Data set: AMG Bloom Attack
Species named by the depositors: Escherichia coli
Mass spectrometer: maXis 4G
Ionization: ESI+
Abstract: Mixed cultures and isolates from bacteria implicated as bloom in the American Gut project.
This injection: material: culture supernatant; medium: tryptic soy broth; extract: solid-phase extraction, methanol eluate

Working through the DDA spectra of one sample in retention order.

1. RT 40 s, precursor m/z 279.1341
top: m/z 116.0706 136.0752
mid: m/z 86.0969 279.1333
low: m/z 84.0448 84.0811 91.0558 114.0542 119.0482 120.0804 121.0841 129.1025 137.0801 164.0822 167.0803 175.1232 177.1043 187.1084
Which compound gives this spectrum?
Tentative: tyrosyl-proline (C14H18N2O4, [M+H]+), NC(Cc1ccc(O)cc1)C(=O)N1CCCC1C(=O)O, or a close isomer. Class: Organic acids and derivatives / Carboxylic acids and derivatives.
Fragment ions: 279.1333 = C14H19N2O4+ (precursor) | 136.0752 = C8H10NO+ | 120.0804 = C8H10N+ | 119.0482 = C8H7O+ | 116.0706 = C5H10NO2+ | 114.0542 = C5H8NO2+ | 86.0969 = C5H12N+ | 84.0811 = C5H10N+ | 84.0448 = C4H6NO+

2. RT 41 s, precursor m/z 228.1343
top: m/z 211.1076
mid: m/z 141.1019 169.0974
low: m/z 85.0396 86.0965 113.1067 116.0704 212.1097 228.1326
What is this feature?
Likely formula C10H17N3O3 ([M+H]+, ion C10H18N3O3+). Likely class: Carboxylic acids and derivatives.
Structure candidates for C10H17N3O3 [M+H]+, most likely first: Cordycedipeptide A, CCC(C)C1NC(=O)C(CC(N)=O)NC1=O, p=39% | CC(C)CC1NC(=O)C(CC(N)=O)NC1=O, p=20% | other, p=41%
Fragment ions: 228.1326 = C10H18N3O3+ (precursor) | 211.1076 = C10H15N2O3+ | 169.0974 = C8H13N2O2+ | 141.1019 = C7H13N2O+ | 116.0704 = C5H10NO2+ | 113.1067 = C6H13N2+ | 86.0965 = C5H12N+ | 85.0396 = C3H5N2O+

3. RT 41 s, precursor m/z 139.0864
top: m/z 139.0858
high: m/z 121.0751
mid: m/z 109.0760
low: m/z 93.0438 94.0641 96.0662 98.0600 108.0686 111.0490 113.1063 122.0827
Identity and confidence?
Likely formula C7H10N2O ([M+H]+, ion C7H11N2O+).
Structure candidates for C7H10N2O [M+H]+, most likely first: 2-(3-methylpyrazin-2-yl)ethanol, Cc1nccnc1CCO, p=23% | 2-(6-methylpyrazin-2-yl)ethanol, Cc1cncc(CCO)n1, p=21% | 2-(5-methylpyrazin-2-yl)ethanol, Cc1cnc(CCO)cn1, p=5% | 3-(2-methyl-1H-imidazol-5-yl)prop-2-en-1-ol, Cc1ncc(C=CCO)[nH]1, p=3% | other, p=48%
Fragment ions: 139.0858 = C7H11N2O+ (precursor) | 121.0751 = C7H9N2+ | 109.0760 = C6H9N2+ | 94.0641 = C6H8N+ | 93.0438 = C5H5N2+

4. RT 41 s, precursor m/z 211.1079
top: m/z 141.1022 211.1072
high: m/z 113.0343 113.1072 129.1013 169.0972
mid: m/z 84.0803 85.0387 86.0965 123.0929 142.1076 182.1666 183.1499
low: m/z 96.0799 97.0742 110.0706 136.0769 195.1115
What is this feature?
Best ion formula, uncertain: C10H15N2O3+.
Fragment ions: 211.1072 = C10H15N2O3+ (precursor) | 169.0972 = C8H13N2O2+ | 141.1022 = C7H13N2O+ | 136.0769 = C8H10NO+ | 129.1013 = C6H13N2O+ | 123.0929 = C7H11N2+ | 113.1072 = C6H13N2+ | 113.0343 = C4H5N2O2+ | 97.0742 = C5H9N2+ | 96.0799 = C6H10N+ | 86.0965 = C5H12N+ | 85.0387 = C3H5N2O+ | 84.0803 = C5H10N+

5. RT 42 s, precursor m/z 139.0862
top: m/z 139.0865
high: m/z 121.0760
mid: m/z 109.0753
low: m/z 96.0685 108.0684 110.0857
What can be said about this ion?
Likely formula C7H10N2O ([M+H]+, ion C7H11N2O+).
Structure candidates for C7H10N2O [M+H]+, most likely first: 2-(3-methylpyrazin-2-yl)ethanol, Cc1nccnc1CCO, p=23% | 2-(6-methylpyrazin-2-yl)ethanol, Cc1cncc(CCO)n1, p=21% | 2-(5-methylpyrazin-2-yl)ethanol, Cc1cnc(CCO)cn1, p=5% | 3-(2-methyl-1H-imidazol-5-yl)prop-2-en-1-ol, Cc1ncc(C=CCO)[nH]1, p=3% | other, p=48%
Fragment ions: 139.0865 = C7H11N2O+ (precursor) | 121.0760 = C7H9N2+ | 109.0753 = C6H9N2+

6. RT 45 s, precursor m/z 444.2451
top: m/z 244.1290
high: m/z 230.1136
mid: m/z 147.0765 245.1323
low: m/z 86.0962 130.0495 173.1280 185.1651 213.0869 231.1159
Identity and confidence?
Likely formula C19H33N5O7 ([M+H]+, ion C19H34N5O7+).
Structure candidates for C19H33N5O7 [M+H]+, most likely first: CCC(C)C(NC(=O)C(N)CO)C(=O)N1CCCC1C(=O)NC(CCC(N)=O)C(=O)O (in silico), p=9% | CC(C)CC(NC(=O)C(N)CO)C(=O)N1CCCC1C(=O)NC(CCC(N)=O)C(=O)O (in silico), p=6% | other, p=85%
Fragment ions: 244.1290 = C10H18N3O4+ | 230.1136 = C9H16N3O4+ | 185.1651 = C10H21N2O+ | 173.1280 = C8H17N2O2+ | 147.0765 = C5H11N2O3+ | 130.0495 = C5H8NO3+ | 86.0962 = C5H12N+

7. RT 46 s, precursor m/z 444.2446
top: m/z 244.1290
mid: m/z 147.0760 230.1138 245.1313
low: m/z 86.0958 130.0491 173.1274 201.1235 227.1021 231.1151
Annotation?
Likely formula C19H33N5O7 ([M+H]+, ion C19H34N5O7+).
Structure candidates for C19H33N5O7 [M+H]+, most likely first: CCC(C)C(NC(=O)C(N)CO)C(=O)N1CCCC1C(=O)NC(CCC(N)=O)C(=O)O (in silico), p=13% | CC(C)CC(NC(=O)C(N)CO)C(=O)N1CCCC1C(=O)NC(CCC(N)=O)C(=O)O (in silico), p=6% | other, p=81%
Fragment ions: 244.1290 = C10H18N3O4+ | 230.1138 = C9H16N3O4+ | 173.1274 = C8H17N2O2+ | 147.0760 = C5H11N2O3+ | 130.0491 = C5H8NO3+ | 86.0958 = C5H12N+

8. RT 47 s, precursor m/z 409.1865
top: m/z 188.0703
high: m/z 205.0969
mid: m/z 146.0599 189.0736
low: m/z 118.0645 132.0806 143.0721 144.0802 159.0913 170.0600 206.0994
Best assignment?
The ion is C22H25N4O4+. Likely class: Indoles and derivatives.
Fragment ions: 205.0969 = C11H13N2O2+ | 188.0703 = C11H10NO2+ | 159.0913 = C10H11N2+ | 146.0599 = C9H8NO+ | 144.0802 = C10H10N+ | 132.0806 = C9H10N+ | 118.0645 = C8H8N+
